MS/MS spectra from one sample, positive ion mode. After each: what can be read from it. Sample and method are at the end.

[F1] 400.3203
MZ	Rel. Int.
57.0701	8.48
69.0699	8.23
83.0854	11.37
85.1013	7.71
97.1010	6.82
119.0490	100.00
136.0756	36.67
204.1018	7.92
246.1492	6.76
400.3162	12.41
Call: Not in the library, but it fragments like FA 18:1 amide of phenethylamine offset by +13.9793 = +O -H2. So [M+H]+ of C26H41NO2. The scaffold is a hypothesis. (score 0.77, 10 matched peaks). RT 13.5 min.
Peak assignments: 83.0854 C6H11+; 85.1013 C6H13+; 97.1010 C7H13+; 119.0490 C8H7O+; 136.0756 C8H10NO+; 204.1018 C12H14NO2+ (loss of C14H28); 246.1492 C15H20NO2+ (loss of C11H22); 400.3162 C26H42NO2+ precursor

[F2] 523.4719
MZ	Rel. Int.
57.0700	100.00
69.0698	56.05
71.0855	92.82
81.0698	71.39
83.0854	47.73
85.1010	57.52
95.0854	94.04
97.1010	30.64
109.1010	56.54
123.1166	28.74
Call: Ion formula C33H63O4+; adduct and structure open. Likely class: Glycerolipids. RT 13.4 min.
Peak assignments: 57.0700 C4H9+; 69.0698 C5H9+; 71.0855 C5H11+; 81.0698 C6H9+; 83.0854 C6H11+; 85.1010 C6H13+; 95.0854 C7H11+; 97.1010 C7H13+; 109.1010 C8H13+; 123.1166 C9H15+

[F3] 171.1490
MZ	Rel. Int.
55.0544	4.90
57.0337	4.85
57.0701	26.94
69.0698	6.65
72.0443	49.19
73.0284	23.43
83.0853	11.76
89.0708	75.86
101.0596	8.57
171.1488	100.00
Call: Likely formula C9H18N2O ([M+H]+, ion C9H19N2O+). RT 13.5 min.
Chance of each structure for C9H18N2O [M+H]+: 3-Cyclohexyl-1,1-dimethylurea, CN(C)C(=O)NC1CCCCC1 (0.30); something else (0.70)
Peak assignments: 55.0544 C4H7+ (loss of C5H12N2O); 57.0337 C3H5O+ (loss of C6H14N2); 57.0701 C4H9+ (loss of C5H10N2O); 69.0698 C5H9+ (loss of C4H10N2O); 72.0443 C3H6NO+ (loss of C6H13N); 83.0853 C6H11+ (loss of C3H8N2O); 89.0708 C3H9N2O+ (loss of C6H10); 171.1488 C9H19N2O+ precursor

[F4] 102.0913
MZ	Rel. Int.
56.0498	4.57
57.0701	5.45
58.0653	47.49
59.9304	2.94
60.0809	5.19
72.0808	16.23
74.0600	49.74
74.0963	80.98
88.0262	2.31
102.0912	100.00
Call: Ion formula C5H12NO+; adduct and structure open. Possibly formed in the source. RT 13.4 min.
Peak assignments: 56.0498 C3H6N+ (loss of C2H6O); 57.0701 C4H9+ (loss of CH3NO); 58.0653 C3H8N+ (loss of C2H4O); 60.0809 C3H10N+ (loss of C2H2O); 72.0808 C4H10N+ (loss of CH2O); 74.0600 C3H8NO+ (loss of C2H4); 74.0963 C4H12N+ (loss of CO); 102.0912 C5H12NO+ precursor

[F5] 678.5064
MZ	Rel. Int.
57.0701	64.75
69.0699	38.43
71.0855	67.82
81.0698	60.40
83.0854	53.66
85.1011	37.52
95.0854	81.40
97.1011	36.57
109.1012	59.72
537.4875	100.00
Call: phosphatidylethanolamine; PE 31:0; C36H72NO8P; [M+H]+. Sum composition; the individual chains are not resolved. RT 13.5 min.
Peak assignments: 57.0701 C4H9+; 69.0699 C5H9+; 71.0855 C5H11+; 81.0698 C6H9+; 83.0854 C6H11+; 85.1011 C6H13+; 95.0854 C7H11+; 97.1011 C7H13+; 109.1012 C8H13+; 537.4875 C34H65O4+ (loss of C2H8NO4P)

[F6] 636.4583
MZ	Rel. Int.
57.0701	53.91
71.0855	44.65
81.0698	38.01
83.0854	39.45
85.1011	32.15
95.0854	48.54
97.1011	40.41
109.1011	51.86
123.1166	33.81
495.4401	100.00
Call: phosphatidylethanolamine; PE 28:0; C33H66NO8P; [M+H]+. RT 13.5 min.
Peak assignments: 57.0701 C4H9+; 71.0855 C5H11+; 81.0698 C6H9+; 83.0854 C6H11+; 85.1011 C6H13+; 95.0854 C7H11+; 97.1011 C7H13+; 109.1011 C8H13+; 123.1166 C9H15+; 495.4401 C31H59O4+ (loss of C2H8NO4P)

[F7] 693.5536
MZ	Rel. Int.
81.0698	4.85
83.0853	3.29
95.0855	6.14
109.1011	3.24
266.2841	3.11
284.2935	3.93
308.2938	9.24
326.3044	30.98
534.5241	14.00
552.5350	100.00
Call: Likely formula C37H77N2O7P ([M+H]+, ion C37H78N2O7P+). Likely class: Organic phosphoric acids and derivatives. RT 13.5 min.
Peak assignments: 81.0698 C6H9+; 95.0855 C7H11+; 308.2938 C20H38NO+; 326.3044 C20H40NO2+; 534.5241 C35H68NO2+ (loss of C2H10NO5P); 552.5350 C35H70NO3+ (loss of C2H8NO4P)

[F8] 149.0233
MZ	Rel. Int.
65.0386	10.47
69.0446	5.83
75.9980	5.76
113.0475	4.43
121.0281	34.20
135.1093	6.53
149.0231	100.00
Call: Ion formula C8H5O3+; adduct and structure open. RT 13.4 min.
Peak assignments: 65.0386 C5H5+ (loss of C3O3); 121.0281 C7H5O2+ (loss of CO); 149.0231 C8H5O3+ precursor

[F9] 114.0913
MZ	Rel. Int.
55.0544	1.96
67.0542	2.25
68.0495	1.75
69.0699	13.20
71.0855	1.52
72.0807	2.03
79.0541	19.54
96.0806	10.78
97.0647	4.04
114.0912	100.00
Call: Ion formula C6H12NO+; adduct and structure open. RT 13.5 min.
Peak assignments: 55.0544 C4H7+ (loss of C2H5NO); 67.0542 C5H7+ (loss of CH5NO); 68.0495 C4H6N+ (loss of C2H6O); 69.0699 C5H9+ (loss of CH3NO); 71.0855 C5H11+ (loss of HNCO); 72.0807 C4H10N+ (loss of C2H2O); 79.0541 C6H7+ (loss of H2O + NH3); 96.0806 C6H10N+ (loss of H2O); 97.0647 C6H9O+ (loss of NH3); 114.0912 C6H12NO+ precursor

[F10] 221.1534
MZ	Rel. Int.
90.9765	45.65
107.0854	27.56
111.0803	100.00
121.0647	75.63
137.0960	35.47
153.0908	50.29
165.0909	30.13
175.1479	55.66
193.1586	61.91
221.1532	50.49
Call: Ion formula C14H21O2+; adduct and structure open. RT 13.4 min.
Peak assignments: 107.0854 C8H11+ (loss of C6H10O2); 111.0803 C7H11O+ (loss of C7H10O); 121.0647 C8H9O+ (loss of C6H12O); 137.0960 C9H13O+ (loss of C5H8O); 153.0908 C9H13O2+ (loss of C5H8); 165.0909 C10H13O2+ (loss of C4H8); 175.1479 C13H19+ (loss of CH2O2); 193.1586 C13H21O+ (loss of CO); 221.1532 C14H21O2+ precursor

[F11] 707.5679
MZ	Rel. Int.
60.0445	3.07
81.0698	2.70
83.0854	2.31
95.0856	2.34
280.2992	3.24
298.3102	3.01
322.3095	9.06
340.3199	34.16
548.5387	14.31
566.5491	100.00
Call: Likely formula C38H79N2O7P ([M+H]+, ion C38H80N2O7P+). Likely class: Organic phosphoric acids and derivatives. RT 13.5 min.
Peak assignments: 322.3095 C21H40NO+; 340.3199 C21H42NO2+; 548.5387 C36H70NO2+ (loss of C2H10NO5P); 566.5491 C36H72NO3+ (loss of C2H8NO4P)

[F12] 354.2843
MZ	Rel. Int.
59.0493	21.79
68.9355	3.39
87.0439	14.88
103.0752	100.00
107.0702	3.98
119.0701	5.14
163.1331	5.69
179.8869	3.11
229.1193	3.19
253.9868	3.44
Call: Likely formula C17H36O6 ([M+NH4]+, ion C17H40NO6+). Likely class: Organooxygen compounds. RT 13.4 min.
Chance of each structure for C17H36O6 [M+NH4]+: CCCCOCCOCCOCOCCOCCOCCCC (0.38); something else (0.62)
Peak assignments: 59.0493 C3H7O+; 87.0439 C4H7O2+; 103.0752 C5H11O2+; 119.0701 C5H11O3+; 163.1331 C8H19O3+ (loss of C9H21NO3)

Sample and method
Organism: Bacteroides thetaiotaomicron
Preparation in this study: Bacterial cultures grown anaerobically in minimal medium with alkyne palmitic acid or 13C-labelled precursors; lipids analysed by LC-MS/MS on Q Exactive HF (ddMS2) and TSQ Quantis (PRM), positive mode.
Run details: strain: VPI-5482; treatment: alkyne palmitic acid; method: positive mode, data-dependent MS2; genotype: wild type
Title: Labeled B. thetaiotaomicron sphingolipids and host systems
